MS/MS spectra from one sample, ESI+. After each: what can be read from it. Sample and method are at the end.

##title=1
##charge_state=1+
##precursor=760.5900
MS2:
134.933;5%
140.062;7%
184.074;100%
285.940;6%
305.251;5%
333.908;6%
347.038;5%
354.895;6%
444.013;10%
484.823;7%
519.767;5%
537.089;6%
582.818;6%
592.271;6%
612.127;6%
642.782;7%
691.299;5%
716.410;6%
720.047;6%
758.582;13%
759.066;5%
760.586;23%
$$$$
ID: Level 3: PC 34:1 | C42H82NO8P | [M+H]+. Sum composition; the individual chains are not resolved. Observed at 6.0 min.
Annotated peaks: m/z 184.074 C5H15NO4P+; m/z 760.586 C42H83NO8P+ (precursor)

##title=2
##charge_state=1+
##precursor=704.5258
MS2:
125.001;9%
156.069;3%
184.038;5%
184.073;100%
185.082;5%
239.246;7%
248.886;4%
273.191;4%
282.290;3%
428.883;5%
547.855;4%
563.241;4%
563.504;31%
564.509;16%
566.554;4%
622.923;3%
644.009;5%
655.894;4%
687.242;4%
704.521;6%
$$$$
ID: The ion is C38H75NO8P+. Class: Glycerophospholipids. Observed at 6.7 min.
Annotated peaks: m/z 125.001 C2H6O4P+; m/z 184.073 C5H15NO4P+; m/z 185.082 C9H13O4+; m/z 563.504 C36H67O4+; m/z 564.509 C32H71NO4P+; m/z 704.521 C38H75NO8P+ (precursor)

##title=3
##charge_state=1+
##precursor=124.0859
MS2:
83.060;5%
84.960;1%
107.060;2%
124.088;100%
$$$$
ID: The ion is C6H10N3+. Observed at 7.1 min.
Annotated peaks: m/z 83.060 C4H7N2+ loss of C2H3N; m/z 107.060 C6H7N2+ loss of NH3; m/z 124.088 C6H10N3+ (precursor)

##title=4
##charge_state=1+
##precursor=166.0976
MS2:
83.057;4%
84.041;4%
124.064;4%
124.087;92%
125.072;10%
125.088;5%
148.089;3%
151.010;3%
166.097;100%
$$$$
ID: Ion C8H12N3O+, likely [M+H]+ of C8H11N3O; structure open. Observed at 10.5 min.
Structure candidates for C8H11N3O [M+H]+, most likely first: N-(4,6-dimethylpyrimidin-2-yl)acetamide, CC(=O)Nc1nc(C)cc(C)n1 5%; N-(2,5-dimethylpyrimidin-4-yl)acetamide, CC(=O)Nc1nc(C)ncc1C (in silico) 5%; none of these 90%
Annotated peaks: m/z 124.087 C6H10N3+ loss of C2H2O; m/z 125.072 C6H9N2O+ loss of C2H3N; m/z 166.097 C8H12N3O+ (precursor)

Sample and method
MS platform: impact
Run type: blank
Method: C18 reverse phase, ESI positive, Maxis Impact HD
Project: Malawi Legume Study
MassIVE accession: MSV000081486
